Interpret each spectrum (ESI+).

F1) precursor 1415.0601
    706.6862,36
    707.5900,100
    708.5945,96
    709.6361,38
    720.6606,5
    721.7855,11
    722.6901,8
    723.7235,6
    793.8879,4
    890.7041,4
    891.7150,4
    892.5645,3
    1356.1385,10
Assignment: No annotation. Eluted at 37.1 min.

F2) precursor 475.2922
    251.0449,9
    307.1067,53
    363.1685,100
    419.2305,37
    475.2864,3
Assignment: Ion C28H44O4P+, likely [M+H]+ of C28H43O4P; structure open. Class: Organic phosphoric acids and derivatives. Eluted at 37.6 min.
Candidates for C28H43O4P [M+H]+, with the chance of each: bis(2,4-ditert-butylphenyl) hydrogen phosphate, CC(C)(C)c1ccc(OP(=O)(O)Oc2ccc(C(C)(C)C)cc2C(C)(C)C)c(C(C)(C)C)c1 (36%) | none of these (64%)
Peaks: 251.0449 = C12H12O4P+ | 307.1067 = C16H20O4P+ | 363.1685 = C20H28O4P+ | 419.2305 = C24H36O4P+

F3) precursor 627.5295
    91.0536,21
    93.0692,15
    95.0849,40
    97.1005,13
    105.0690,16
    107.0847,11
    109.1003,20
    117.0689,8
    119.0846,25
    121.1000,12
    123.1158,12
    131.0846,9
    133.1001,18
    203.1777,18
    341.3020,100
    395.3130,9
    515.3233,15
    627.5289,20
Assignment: Ion C41H71O4+, likely [M+H-H2O]+ of C41H72O5; structure open. Class: Glycerolipids. Eluted at 37.6 min.
Peaks: 91.0536 = C7H7+ | 93.0692 = C7H9+ | 95.0849 = C7H11+ | 97.1005 = C7H13+ | 105.0690 = C8H9+ | 107.0847 = C8H11+ | 109.1003 = C8H13+ | 117.0689 = C9H9+ | 119.0846 = C9H11+ | 121.1000 = C9H13+ | 123.1158 = C9H15+ | 131.0846 = C10H11+ | 133.1001 = C10H13+ | 203.1777 = C15H23+ | 341.3020 = C21H41O3+ | 395.3130 = C24H43O4+ | 627.5289 = C41H71O4+ (precursor)

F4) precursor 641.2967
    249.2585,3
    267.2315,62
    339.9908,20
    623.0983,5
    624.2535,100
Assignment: Not annotated. Eluted at 38.6 min.

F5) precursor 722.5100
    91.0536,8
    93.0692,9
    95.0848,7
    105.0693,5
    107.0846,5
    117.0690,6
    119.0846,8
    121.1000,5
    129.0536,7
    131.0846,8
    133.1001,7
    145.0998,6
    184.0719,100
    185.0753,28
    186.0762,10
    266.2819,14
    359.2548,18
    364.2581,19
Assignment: The ion is C41H73NO7P+. Class: Glycerophospholipids. Eluted at 38.8 min.
Peaks: 91.0536 = C7H7+ | 93.0692 = C7H9+ | 95.0848 = C7H11+ | 105.0693 = C8H9+ | 107.0846 = C8H11+ | 117.0690 = C9H9+ | 119.0846 = C9H11+ | 121.1000 = C9H13+ | 129.0536 = C6H9O3+ | 131.0846 = C10H11+ | 133.1001 = C10H13+ | 145.0998 = C11H13+ | 184.0719 = C5H15NO4P+ | 266.2819 = C18H36N+ | 359.2548 = C23H35O3+ | 364.2581 = C18H39NO4P+

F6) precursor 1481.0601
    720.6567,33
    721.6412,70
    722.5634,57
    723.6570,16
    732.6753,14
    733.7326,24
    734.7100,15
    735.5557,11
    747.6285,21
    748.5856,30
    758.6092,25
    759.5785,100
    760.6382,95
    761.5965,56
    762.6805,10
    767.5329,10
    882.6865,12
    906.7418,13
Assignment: Not annotated. Eluted at 39.1 min.

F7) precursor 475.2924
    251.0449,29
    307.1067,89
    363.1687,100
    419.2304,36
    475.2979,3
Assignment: Ion C28H44O4P+, likely [M+H]+ of C28H43O4P; structure open. Class: Organic phosphoric acids and derivatives. Eluted at 39.6 min.
Candidates for C28H43O4P [M+H]+, with the chance of each: bis(2,4-ditert-butylphenyl) hydrogen phosphate, CC(C)(C)c1ccc(OP(=O)(O)Oc2ccc(C(C)(C)C)cc2C(C)(C)C)c(C(C)(C)C)c1 (36%) | none of these (64%)
Peaks: 251.0449 = C12H12O4P+ | 307.1067 = C16H20O4P+ | 363.1687 = C20H28O4P+ | 419.2304 = C24H36O4P+ | 475.2979 = C28H44O4P+ (precursor)

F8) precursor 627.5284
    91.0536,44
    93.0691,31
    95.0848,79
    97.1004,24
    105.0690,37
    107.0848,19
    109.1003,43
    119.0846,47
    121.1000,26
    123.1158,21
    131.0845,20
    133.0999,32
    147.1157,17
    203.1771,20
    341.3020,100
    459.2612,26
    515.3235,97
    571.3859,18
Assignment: Ion C41H71O4+, likely [M+H-H2O]+ of C41H72O5; structure open. Class: Glycerolipids. Eluted at 39.7 min.
Peaks: 91.0536 = C7H7+ | 93.0691 = C7H9+ | 95.0848 = C7H11+ | 97.1004 = C7H13+ | 105.0690 = C8H9+ | 107.0848 = C8H11+ | 109.1003 = C8H13+ | 119.0846 = C9H11+ | 121.1000 = C9H13+ | 123.1158 = C9H15+ | 131.0845 = C10H11+ | 133.0999 = C10H13+ | 147.1157 = C11H15+ | 203.1771 = C15H23+ | 341.3020 = C21H41O3+

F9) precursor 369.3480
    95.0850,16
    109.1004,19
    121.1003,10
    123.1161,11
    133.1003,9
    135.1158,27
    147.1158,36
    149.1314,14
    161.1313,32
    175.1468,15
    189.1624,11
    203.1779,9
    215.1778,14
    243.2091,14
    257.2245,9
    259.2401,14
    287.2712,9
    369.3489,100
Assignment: The ion is C27H45+. Class: Steroids and steroid derivatives. Eluted at 40.2 min.
Peaks: 95.0850 = C7H11+ | 109.1004 = C8H13+ | 121.1003 = C9H13+ | 123.1161 = C9H15+ | 133.1003 = C10H13+ | 135.1158 = C10H15+ | 147.1158 = C11H15+ | 149.1314 = C11H17+ | 161.1313 = C12H17+ | 175.1468 = C13H19+ | 189.1624 = C14H21+ | 203.1779 = C15H23+ | 215.1778 = C16H23+ | 243.2091 = C18H27+ | 257.2245 = C19H29+ | 259.2401 = C19H31+ | 287.2712 = C21H35+ | 369.3489 = C27H45+ (precursor)

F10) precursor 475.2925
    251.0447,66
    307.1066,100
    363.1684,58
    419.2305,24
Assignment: Ion C28H44O4P+, likely [M+H]+ of C28H43O4P; structure open. Class: Organic phosphoric acids and derivatives. Eluted at 40.6 min.
Candidates for C28H43O4P [M+H]+, with the chance of each: bis(2,4-ditert-butylphenyl) hydrogen phosphate, CC(C)(C)c1ccc(OP(=O)(O)Oc2ccc(C(C)(C)C)cc2C(C)(C)C)c(C(C)(C)C)c1 (36%) | none of these (64%)
Peaks: 251.0447 = C12H12O4P+ | 307.1066 = C16H20O4P+ | 363.1684 = C20H28O4P+ | 419.2305 = C24H36O4P+

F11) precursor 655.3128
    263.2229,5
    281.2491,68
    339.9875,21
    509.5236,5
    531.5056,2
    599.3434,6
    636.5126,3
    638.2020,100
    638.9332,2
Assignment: Unknown. Eluted at 40.9 min.

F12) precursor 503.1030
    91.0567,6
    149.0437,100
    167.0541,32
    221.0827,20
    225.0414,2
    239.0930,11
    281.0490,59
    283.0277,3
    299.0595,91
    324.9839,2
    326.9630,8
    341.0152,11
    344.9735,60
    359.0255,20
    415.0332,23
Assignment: No confident match or formula. Eluted at 41.3 min.

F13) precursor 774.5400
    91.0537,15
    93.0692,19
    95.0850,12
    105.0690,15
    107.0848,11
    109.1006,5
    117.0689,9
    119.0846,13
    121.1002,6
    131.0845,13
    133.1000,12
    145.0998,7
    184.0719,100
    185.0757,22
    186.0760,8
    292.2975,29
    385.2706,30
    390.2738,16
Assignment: The ion is C45H77NO7P+. Class: Glycerophospholipids. Eluted at 41.5 min.
Peaks: 91.0537 = C7H7+ | 93.0692 = C7H9+ | 95.0850 = C7H11+ | 105.0690 = C8H9+ | 107.0848 = C8H11+ | 109.1006 = C8H13+ | 117.0689 = C9H9+ | 119.0846 = C9H11+ | 121.1002 = C9H13+ | 131.0845 = C10H11+ | 133.1000 = C10H13+ | 145.0998 = C11H13+ | 184.0719 = C5H15NO4P+ | 292.2975 = C20H38N+ | 385.2706 = C25H37O3+ | 390.2738 = C20H41NO4P+

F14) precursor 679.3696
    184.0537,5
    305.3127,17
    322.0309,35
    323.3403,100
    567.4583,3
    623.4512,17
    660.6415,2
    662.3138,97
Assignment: No annotation. Eluted at 42.0 min.

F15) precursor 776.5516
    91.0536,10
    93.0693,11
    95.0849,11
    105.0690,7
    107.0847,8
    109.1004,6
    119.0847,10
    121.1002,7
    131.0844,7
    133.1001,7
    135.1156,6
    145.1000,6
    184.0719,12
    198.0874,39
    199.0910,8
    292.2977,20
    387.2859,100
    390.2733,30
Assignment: The ion is C45H79NO7P+. Class: Glycerophospholipids. Eluted at 43.3 min.
Peaks: 91.0536 = C7H7+ | 93.0693 = C7H9+ | 95.0849 = C7H11+ | 105.0690 = C8H9+ | 107.0847 = C8H11+ | 109.1004 = C8H13+ | 119.0847 = C9H11+ | 121.1002 = C9H13+ | 131.0844 = C10H11+ | 133.1001 = C10H13+ | 135.1156 = C10H15+ | 145.1000 = C11H13+ | 184.0719 = C5H15NO4P+ | 198.0874 = C6H17NO4P+ | 292.2977 = C20H38N+ | 387.2859 = C25H39O3+ | 390.2733 = C20H41NO4P+

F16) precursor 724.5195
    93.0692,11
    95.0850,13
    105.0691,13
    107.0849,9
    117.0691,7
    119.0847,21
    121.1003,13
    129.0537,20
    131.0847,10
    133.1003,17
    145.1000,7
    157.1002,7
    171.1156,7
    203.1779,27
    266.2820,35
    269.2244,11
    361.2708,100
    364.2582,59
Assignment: The ion is C41H75NO7P+. Class: Glycerophospholipids. Eluted at 44.1 min.
Peaks: 93.0692 = C7H9+ | 95.0850 = C7H11+ | 105.0691 = C8H9+ | 107.0849 = C8H11+ | 117.0691 = C9H9+ | 119.0847 = C9H11+ | 121.1003 = C9H13+ | 129.0537 = C6H9O3+ | 131.0847 = C10H11+ | 133.1003 = C10H13+ | 145.1000 = C11H13+ | 157.1002 = C12H13+ | 171.1156 = C13H15+ | 203.1779 = C15H23+ | 266.2820 = C18H36N+ | 269.2244 = C20H29+ | 361.2708 = C23H37O3+ | 364.2582 = C18H39NO4P+

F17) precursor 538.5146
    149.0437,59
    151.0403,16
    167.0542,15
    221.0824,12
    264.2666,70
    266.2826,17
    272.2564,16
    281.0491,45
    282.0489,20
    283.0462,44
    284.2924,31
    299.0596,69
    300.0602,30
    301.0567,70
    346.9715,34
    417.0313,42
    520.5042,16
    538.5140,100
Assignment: Lipid: Cer 18:1;O2/16:0 (C34H67NO3, [M+H]+). Eluted at 44.2 min.
Peaks: 264.2666 = C18H34N+ | 266.2826 = C18H36N+ | 272.2564 = C16H34NO2+ | 284.2924 = C18H38NO+ | 520.5042 = C34H66NO2+ | 538.5140 = C34H68NO3+ (precursor)

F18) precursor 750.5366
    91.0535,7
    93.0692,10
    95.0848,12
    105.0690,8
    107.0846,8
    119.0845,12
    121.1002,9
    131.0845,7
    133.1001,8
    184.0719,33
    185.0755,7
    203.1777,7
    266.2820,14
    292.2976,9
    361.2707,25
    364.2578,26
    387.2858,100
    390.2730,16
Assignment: The ion is C43H77NO7P+. Class: Glycerophospholipids. Eluted at 44.3 min.
Peaks: 91.0535 = C7H7+ | 93.0692 = C7H9+ | 95.0848 = C7H11+ | 105.0690 = C8H9+ | 107.0846 = C8H11+ | 119.0845 = C9H11+ | 121.1002 = C9H13+ | 131.0845 = C10H11+ | 133.1001 = C10H13+ | 184.0719 = C5H15NO4P+ | 203.1777 = C15H23+ | 266.2820 = C18H36N+ | 292.2976 = C20H38N+ | 361.2707 = C23H37O3+ | 364.2578 = C18H39NO4P+ | 387.2858 = C25H39O3+ | 390.2730 = C20H41NO4P+

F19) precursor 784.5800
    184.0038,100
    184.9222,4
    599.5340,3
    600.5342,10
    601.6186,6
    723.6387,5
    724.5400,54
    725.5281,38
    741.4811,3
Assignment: No annotation. Eluted at 44.4 min.

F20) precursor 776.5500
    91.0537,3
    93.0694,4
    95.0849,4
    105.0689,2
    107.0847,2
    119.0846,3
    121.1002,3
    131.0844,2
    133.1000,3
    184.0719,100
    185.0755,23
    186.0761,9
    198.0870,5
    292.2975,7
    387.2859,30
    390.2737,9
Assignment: The ion is C45H79NO7P+. Class: Glycerophospholipids. Eluted at 44.4 min.
Peaks: 95.0849 = C7H11+ | 184.0719 = C5H15NO4P+ | 198.0870 = C6H17NO4P+ | 292.2975 = C20H38N+ | 387.2859 = C25H39O3+ | 390.2737 = C20H41NO4P+

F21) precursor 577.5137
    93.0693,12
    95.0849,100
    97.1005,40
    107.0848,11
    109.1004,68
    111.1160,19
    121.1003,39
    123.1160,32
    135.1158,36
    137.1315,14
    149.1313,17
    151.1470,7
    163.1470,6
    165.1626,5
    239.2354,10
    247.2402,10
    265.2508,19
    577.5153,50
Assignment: The ion is C37H69O4+. Class: Glycerolipids. Eluted at 44.6 min.
Peaks: 93.0693 = C7H9+ | 95.0849 = C7H11+ | 97.1005 = C7H13+ | 107.0848 = C8H11+ | 109.1004 = C8H13+ | 111.1160 = C8H15+ | 121.1003 = C9H13+ | 123.1160 = C9H15+ | 135.1158 = C10H15+ | 137.1315 = C10H17+ | 149.1313 = C11H17+ | 151.1470 = C11H19+ | 163.1470 = C12H19+ | 165.1626 = C12H21+ | 239.2354 = C16H31O+ | 247.2402 = C18H31+ | 265.2508 = C18H33O+ | 577.5153 = C37H69O4+ (precursor)

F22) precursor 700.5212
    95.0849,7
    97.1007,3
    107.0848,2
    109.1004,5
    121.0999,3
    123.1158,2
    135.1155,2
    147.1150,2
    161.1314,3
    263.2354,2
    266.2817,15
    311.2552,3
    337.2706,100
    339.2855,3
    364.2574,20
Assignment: [M+H]+ of PE O-34:3, C39H74NO7P; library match, given at the level the spectrum supports. Class: ether phosphatidylethanolamine. Eluted at 44.7 min.
Peaks: 95.0849 = C7H11+ | 97.1007 = C7H13+ | 107.0848 = C8H11+ | 109.1004 = C8H13+ | 121.0999 = C9H13+ | 123.1158 = C9H15+ | 135.1155 = C10H15+ | 147.1150 = C11H15+ | 161.1314 = C12H17+ | 263.2354 = C18H31O+ | 266.2817 = C18H36N+ | 311.2552 = C19H35O3+ | 337.2706 = C21H37O3+ | 364.2574 = C18H39NO4P+

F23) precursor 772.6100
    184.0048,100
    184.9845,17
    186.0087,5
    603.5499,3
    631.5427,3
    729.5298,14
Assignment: Unknown. Eluted at 44.9 min.

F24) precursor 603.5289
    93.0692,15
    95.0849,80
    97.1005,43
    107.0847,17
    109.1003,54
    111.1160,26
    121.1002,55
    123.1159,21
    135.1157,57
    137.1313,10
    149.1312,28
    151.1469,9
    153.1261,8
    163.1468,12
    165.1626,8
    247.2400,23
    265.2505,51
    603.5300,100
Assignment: Ion C39H71O4+, likely [M+H-H2O]+ of C39H72O5; structure open. Class: Glycerolipids. Eluted at 44.9 min.
Peaks: 93.0692 = C7H9+ | 95.0849 = C7H11+ | 97.1005 = C7H13+ | 107.0847 = C8H11+ | 109.1003 = C8H13+ | 111.1160 = C8H15+ | 121.1002 = C9H13+ | 123.1159 = C9H15+ | 135.1157 = C10H15+ | 137.1313 = C10H17+ | 149.1312 = C11H17+ | 151.1469 = C11H19+ | 153.1261 = C10H17O+ | 163.1468 = C12H19+ | 165.1626 = C12H21+ | 247.2400 = C18H31+ | 265.2505 = C18H33O+ | 603.5300 = C39H71O4+ (precursor)

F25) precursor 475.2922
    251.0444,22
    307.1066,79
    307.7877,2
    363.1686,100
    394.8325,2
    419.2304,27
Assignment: Ion C28H44O4P+, likely [M+H]+ of C28H43O4P; structure open. Class: Organic phosphoric acids and derivatives. Eluted at 45.1 min.
Candidates for C28H43O4P [M+H]+, with the chance of each: bis(2,4-ditert-butylphenyl) hydrogen phosphate, CC(C)(C)c1ccc(OP(=O)(O)Oc2ccc(C(C)(C)C)cc2C(C)(C)C)c(C(C)(C)C)c1 (36%) | none of these (64%)
Peaks: 251.0444 = C12H12O4P+ | 307.1066 = C16H20O4P+ | 363.1686 = C20H28O4P+ | 419.2304 = C24H36O4P+

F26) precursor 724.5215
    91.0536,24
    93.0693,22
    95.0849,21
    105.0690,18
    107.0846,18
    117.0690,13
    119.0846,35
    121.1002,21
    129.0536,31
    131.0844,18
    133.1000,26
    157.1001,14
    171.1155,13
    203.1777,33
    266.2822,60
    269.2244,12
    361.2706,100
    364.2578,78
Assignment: The ion is C41H75NO7P+. Class: Glycerophospholipids. Eluted at 45.2 min.
Peaks: 91.0536 = C7H7+ | 93.0693 = C7H9+ | 95.0849 = C7H11+ | 105.0690 = C8H9+ | 107.0846 = C8H11+ | 117.0690 = C9H9+ | 119.0846 = C9H11+ | 121.1002 = C9H13+ | 129.0536 = C6H9O3+ | 131.0844 = C10H11+ | 133.1000 = C10H13+ | 157.1001 = C12H13+ | 171.1155 = C13H15+ | 203.1777 = C15H23+ | 266.2822 = C18H36N+ | 269.2244 = C20H29+ | 361.2706 = C23H37O3+ | 364.2578 = C18H39NO4P+

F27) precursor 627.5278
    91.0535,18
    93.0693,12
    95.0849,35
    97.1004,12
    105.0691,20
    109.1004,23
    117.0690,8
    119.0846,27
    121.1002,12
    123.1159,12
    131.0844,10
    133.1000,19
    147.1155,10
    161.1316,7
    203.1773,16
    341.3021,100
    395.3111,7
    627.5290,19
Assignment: Ion C41H71O4+, likely [M+H-H2O]+ of C41H72O5; structure open. Class: Glycerolipids. Eluted at 45.4 min.
Peaks: 91.0535 = C7H7+ | 93.0693 = C7H9+ | 95.0849 = C7H11+ | 97.1004 = C7H13+ | 105.0691 = C8H9+ | 109.1004 = C8H13+ | 117.0690 = C9H9+ | 119.0846 = C9H11+ | 121.1002 = C9H13+ | 123.1159 = C9H15+ | 131.0844 = C10H11+ | 133.1000 = C10H13+ | 147.1155 = C11H15+ | 161.1316 = C12H17+ | 203.1773 = C15H23+ | 341.3021 = C21H41O3+ | 395.3111 = C24H43O4+ | 627.5290 = C41H71O4+ (precursor)

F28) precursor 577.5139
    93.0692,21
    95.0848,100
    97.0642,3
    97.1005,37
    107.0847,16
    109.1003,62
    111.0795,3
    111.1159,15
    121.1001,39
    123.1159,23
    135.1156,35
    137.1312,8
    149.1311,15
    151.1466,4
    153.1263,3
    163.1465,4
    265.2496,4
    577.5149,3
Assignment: The ion is C37H69O4+. Class: Glycerolipids. Eluted at 45.6 min.
Peaks: 93.0692 = C7H9+ | 95.0848 = C7H11+ | 97.1005 = C7H13+ | 107.0847 = C8H11+ | 109.1003 = C8H13+ | 111.1159 = C8H15+ | 121.1001 = C9H13+ | 123.1159 = C9H15+ | 135.1156 = C10H15+ | 137.1312 = C10H17+ | 149.1311 = C11H17+ | 151.1466 = C11H19+ | 163.1465 = C12H19+ | 265.2496 = C18H33O+ | 577.5149 = C37H69O4+ (precursor)

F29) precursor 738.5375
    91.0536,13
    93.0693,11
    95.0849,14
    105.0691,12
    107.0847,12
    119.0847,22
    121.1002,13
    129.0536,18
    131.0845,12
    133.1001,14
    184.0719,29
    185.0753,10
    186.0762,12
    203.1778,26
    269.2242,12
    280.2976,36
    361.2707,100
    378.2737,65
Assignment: The ion is C42H77NO7P+. Class: Glycerophospholipids. Eluted at 45.8 min.
Peaks: 91.0536 = C7H7+ | 93.0693 = C7H9+ | 95.0849 = C7H11+ | 105.0691 = C8H9+ | 107.0847 = C8H11+ | 119.0847 = C9H11+ | 121.1002 = C9H13+ | 129.0536 = C6H9O3+ | 131.0845 = C10H11+ | 133.1001 = C10H13+ | 184.0719 = C5H15NO4P+ | 203.1778 = C15H23+ | 269.2242 = C20H29+ | 280.2976 = C19H38N+ | 361.2707 = C23H37O3+ | 378.2737 = C19H41NO4P+

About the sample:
Organism: Homo sapiens
Acquired on: LTQ Orbitrap Velos
Study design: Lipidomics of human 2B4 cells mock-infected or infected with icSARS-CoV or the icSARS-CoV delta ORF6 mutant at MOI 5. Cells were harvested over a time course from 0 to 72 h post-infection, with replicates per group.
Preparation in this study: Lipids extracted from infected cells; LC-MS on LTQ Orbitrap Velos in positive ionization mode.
This injection: material: cells; time: 60 h post-infection; treatment: icSARS-CoV delta ORF6 mutant infection; strain: 2B4; dose: MOI 5; method: lipidomics, positive ionization, LTQ Orbitrap Velos
Dataset: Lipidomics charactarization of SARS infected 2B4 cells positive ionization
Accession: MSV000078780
